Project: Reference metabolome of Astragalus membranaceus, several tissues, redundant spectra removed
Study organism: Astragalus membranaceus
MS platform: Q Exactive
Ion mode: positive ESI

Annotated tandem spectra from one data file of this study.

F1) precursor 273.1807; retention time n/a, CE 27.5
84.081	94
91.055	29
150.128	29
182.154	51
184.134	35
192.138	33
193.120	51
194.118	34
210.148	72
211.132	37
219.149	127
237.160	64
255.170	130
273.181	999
Likely formula C13H24N2O4 ([M+H]+, ion C13H25N2O4+). Estimated probability 0.85.
Peaks: 273.181 precursor; 255.170 C13H23N2O3+ loss of H2O; 237.160 C13H21N2O2+ loss of 2 H2O; 219.149 C13H19N2O+ loss of 3 H2O; 211.132 C12H19O3+ loss of CH6N2O; 210.148 C12H20NO2+ loss of CH5NO2; 194.118 C11H16NO2+ loss of C2H9NO2; 192.138 C12H18NO+ loss of CH7NO3; 184.134 C10H18NO2+ loss of C3H7NO2; 182.154 C11H20NO+ loss of C2H5NO3; 150.128 C10H16N+ loss of C3H9NO4; 91.055 C7H7+ loss of C6H18N2O4; 84.081 C5H10N+ loss of C8H15NO4

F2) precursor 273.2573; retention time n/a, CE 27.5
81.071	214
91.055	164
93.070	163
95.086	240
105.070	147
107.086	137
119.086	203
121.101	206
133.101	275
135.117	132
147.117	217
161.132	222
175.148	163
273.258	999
Composition C20H33+; not identified further. Estimated probability 1.00.
Peaks: 273.258 precursor; 175.148 C13H19+ loss of C7H14; 161.132 C12H17+ loss of C8H16; 147.117 C11H15+ loss of C9H18; 135.117 C10H15+ loss of C10H18; 133.101 C10H13+ loss of C10H20; 121.101 C9H13+ loss of C11H20; 119.086 C9H11+ loss of C11H22; 107.086 C8H11+ loss of C12H22; 105.070 C8H9+ loss of C12H24; 95.086 C7H11+ loss of C13H22; 93.070 C7H9+ loss of C13H24; 91.055 C7H7+ loss of C13H26; 81.071 C6H9+ loss of C14H24

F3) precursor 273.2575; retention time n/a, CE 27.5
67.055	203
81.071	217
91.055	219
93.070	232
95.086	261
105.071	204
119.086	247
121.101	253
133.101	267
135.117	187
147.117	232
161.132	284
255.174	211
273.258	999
Composition C20H33+; not identified further. Estimated probability 1.00.
Peaks: 273.258 precursor; 161.132 C12H17+ loss of C8H16; 147.117 C11H15+ loss of C9H18; 135.117 C10H15+ loss of C10H18; 133.101 C10H13+ loss of C10H20; 121.101 C9H13+ loss of C11H20; 119.086 C9H11+ loss of C11H22; 105.071 C8H9+ loss of C12H24; 95.086 C7H11+ loss of C13H22; 93.070 C7H9+ loss of C13H24; 91.055 C7H7+ loss of C13H26; 81.071 C6H9+ loss of C14H24; 67.055 C5H7+

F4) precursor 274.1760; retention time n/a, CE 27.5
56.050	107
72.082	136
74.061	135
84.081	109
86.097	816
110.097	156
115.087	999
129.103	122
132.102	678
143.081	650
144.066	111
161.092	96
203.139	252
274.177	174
Likely formula C12H23N3O4 ([M+H]+, ion C12H24N3O4+). Estimated probability 0.97.
Peaks: 274.177 precursor; 203.139 C9H19N2O3+ loss of C3H5NO; 161.092 C6H13N2O3+ loss of C6H11NO; 144.066 C6H10NO3+ loss of C6H14N2O; 143.081 C6H11N2O2+ loss of C6H13NO2; 132.102 C6H14NO2+ loss of C6H10N2O2; 129.103 C6H13N2O+ loss of C6H11NO3; 115.087 C5H11N2O+ loss of C7H13NO3; 110.097 C7H12N+ loss of C5H12N2O4; 86.097 C5H12N+ loss of C7H12N2O4; 84.081 C5H10N+ loss of C7H14N2O4; 74.061 C3H8NO+; 72.082 C4H10N+; 56.050 C3H6N+
Chance of each structure for C12H23N3O4 [M+H]+: Ala-Ala-Leu, CC(C)CC(NC(=O)C(C)NC(=O)C(C)N)C(=O)O: 0.19; Ala-Ala-Ile, CCC(C)C(NC(=O)C(C)NC(=O)C(C)N)C(=O)O: 0.14; other: 0.67

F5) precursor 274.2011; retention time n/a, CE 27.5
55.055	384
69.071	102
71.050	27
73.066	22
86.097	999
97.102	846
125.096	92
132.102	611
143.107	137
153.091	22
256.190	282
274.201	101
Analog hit: 3-hydroxylauroyl leucine | CCCCCCCCCC(O)CC(=O)NC(CC(C)C)C(=O)O | [M+H]+ | delta -56.0626 | -C4H8. So [M+H]+ of C14H27NO4. Most simply C4H8 fewer (shorter chain), position undetermined. The formula is firmer than the structure.
Peaks: 274.201 precursor; 256.190 C14H26NO3+ loss of H2O; 132.102 C6H14NO2+ loss of C8H14O2; 125.096 C8H13O+ loss of C6H15NO3; 97.102 C7H13+ loss of C7H15NO4; 86.097 C5H12N+ loss of C9H16O4; 69.071 C5H9+; 55.055 C4H7+

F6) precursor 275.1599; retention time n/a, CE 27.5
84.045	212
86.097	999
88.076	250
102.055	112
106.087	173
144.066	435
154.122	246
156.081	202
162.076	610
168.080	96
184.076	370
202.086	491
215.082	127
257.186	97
Level 4: C12H22N2O5 | [M+H]+.
Peaks: 162.076 C6H12NO4+ loss of C6H11NO; 156.081 C11H10N+ loss of CH13NO5; 154.122 C9H16NO+ loss of C3H7NO4; 144.066 C6H10NO3+ loss of C6H13NO2; 106.087 C4H12NO2+ loss of C8H11NO3; 102.055 C4H8NO2+ loss of C8H15NO3; 88.076 C4H10NO+ loss of C8H13NO4; 86.097 C5H12N+ loss of C7H11NO5; 84.045 C4H6NO+ loss of C8H17NO4

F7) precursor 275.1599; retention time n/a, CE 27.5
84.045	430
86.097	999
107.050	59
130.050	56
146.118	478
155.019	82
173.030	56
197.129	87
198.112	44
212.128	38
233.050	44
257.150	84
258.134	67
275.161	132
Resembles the [M+H]+ spectrum of gamma-Glutamylleucine (CC(C)CC(N=C(O)CCC(N)C(=O)O)C(=O)O, m/z 261.1445); the precursor differs by +CH2. Formula C12H22N2O5, [M+H]+. Reads as one more CH2 (methylated form or homolog). Treat the relationship as a lead only.
Peaks: 275.161 precursor; 258.134 C12H20NO5+ loss of NH3; 257.150 C12H21N2O4+ loss of H2O; 212.128 C11H18NO3+ loss of CH5NO2; 198.112 C10H16NO3+ loss of C2H7NO2; 146.118 C7H16NO2+ loss of C5H7NO3; 130.050 C5H8NO3+ loss of C7H15NO2; 86.097 C5H12N+ loss of C7H11NO5; 84.045 C4H6NO+ loss of C8H17NO4

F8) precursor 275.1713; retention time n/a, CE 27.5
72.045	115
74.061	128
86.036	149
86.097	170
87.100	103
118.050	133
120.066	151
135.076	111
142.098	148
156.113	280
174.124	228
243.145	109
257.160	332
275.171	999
Likely formula C11H22N4O4 ([M+H]+, ion C11H23N4O4+). Estimated probability 0.85.
Peaks: 275.171 precursor; 257.160 C11H21N4O3+ loss of H2O; 243.145 C10H19N4O3+ loss of CH4O; 174.124 C7H16N3O2+ loss of C4H7NO2; 156.113 C7H14N3O+ loss of C4H9NO3; 142.098 C6H12N3O+ loss of C5H11NO3; 135.076 C4H11N2O3+ loss of C7H12N2O; 120.066 C4H10NO3+ loss of C7H13N3O; 118.050 C4H8NO3+ loss of C7H15N3O; 86.097 C5H12N+ loss of C6H11N3O4; 74.061 C3H8NO+; 72.045 C3H6NO+

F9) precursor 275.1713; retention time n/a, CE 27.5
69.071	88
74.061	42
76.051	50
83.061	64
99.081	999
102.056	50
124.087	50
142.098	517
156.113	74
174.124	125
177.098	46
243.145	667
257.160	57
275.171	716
Likely formula C11H22N4O4 ([M+H]+, ion C11H23N4O4+). Estimated probability 0.76.
Peaks: 275.171 precursor; 257.160 C11H21N4O3+ loss of H2O; 243.145 C10H19N4O3+ loss of CH4O; 177.098 C5H13N4O3+ loss of C6H10O; 174.124 C7H16N3O2+ loss of C4H7NO2; 156.113 C7H14N3O+ loss of C4H9NO3; 142.098 C6H12N3O+ loss of C5H11NO3; 124.087 C6H10N3+ loss of C5H13NO4; 102.056 C4H8NO2+ loss of C7H15N3O2; 99.081 C6H11O+ loss of C5H12N4O3; 83.061 C4H7N2+ loss of C7H16N2O4; 74.061 C3H8NO+; 69.071 C5H9+

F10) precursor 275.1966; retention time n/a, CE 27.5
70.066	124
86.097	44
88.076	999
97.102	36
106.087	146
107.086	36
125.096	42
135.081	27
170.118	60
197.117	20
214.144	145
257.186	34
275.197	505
Likely formula C13H26N2O4 ([M+H]+, ion C13H27N2O4+). Likely class: Fatty Acyls. Estimated probability 0.99.
Peaks: 275.197 precursor; 214.144 C11H20NO3+ loss of C2H7NO; 170.118 C9H16NO2+ loss of C4H11NO2; 125.096 C8H13O+ loss of C5H14N2O3; 106.087 C4H12NO2+ loss of C9H15NO2; 88.076 C4H10NO+ loss of C9H17NO3; 86.097 C5H12N+ loss of C8H15NO4; 70.066 C4H8N+
Chance of each structure for C13H26N2O4 [M+H]+: N',N'-bis(2-hydroxyethyl)nonanediamide, NC(=O)CCCCCCCC(=O)N(CCO)CCO: 0.13; NC(=O)CCCCCCCC(=O)OCCNCCO (in silico): 0.04; other: 0.83

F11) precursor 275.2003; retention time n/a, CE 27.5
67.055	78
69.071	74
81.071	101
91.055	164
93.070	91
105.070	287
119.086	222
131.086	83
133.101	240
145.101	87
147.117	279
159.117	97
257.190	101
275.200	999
Composition C18H27O2+; not identified further. Likely class: Fatty Acyls. Estimated probability 1.00.
Peaks: 275.200 precursor; 257.190 C18H25O+ loss of H2O; 159.117 C12H15+ loss of C6H12O2; 147.117 C11H15+ loss of C7H12O2; 145.101 C11H13+ loss of C7H14O2; 133.101 C10H13+ loss of C8H14O2; 131.086 C10H11+ loss of C8H16O2; 119.086 C9H11+ loss of C9H16O2; 105.070 C8H9+ loss of C10H18O2; 93.070 C7H9+ loss of C11H18O2; 91.055 C7H7+ loss of C11H20O2; 81.071 C6H9+ loss of C12H18O2; 69.071 C5H9+; 67.055 C5H7+

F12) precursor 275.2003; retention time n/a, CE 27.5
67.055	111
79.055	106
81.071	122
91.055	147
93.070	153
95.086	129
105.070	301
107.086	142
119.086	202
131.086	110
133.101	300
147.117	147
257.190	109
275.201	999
Composition C18H27O2+; not identified further. Likely class: Fatty Acyls. Estimated probability 1.00.
Peaks: 275.201 precursor; 257.190 C18H25O+ loss of H2O; 147.117 C11H15+ loss of C7H12O2; 133.101 C10H13+ loss of C8H14O2; 131.086 C10H11+ loss of C8H16O2; 119.086 C9H11+ loss of C9H16O2; 107.086 C8H11+ loss of C10H16O2; 105.070 C8H9+ loss of C10H18O2; 95.086 C7H11+ loss of C11H16O2; 93.070 C7H9+ loss of C11H18O2; 91.055 C7H7+ loss of C11H20O2; 81.071 C6H9+ loss of C12H18O2; 79.055 C6H7+ loss of C12H20O2; 67.055 C5H7+
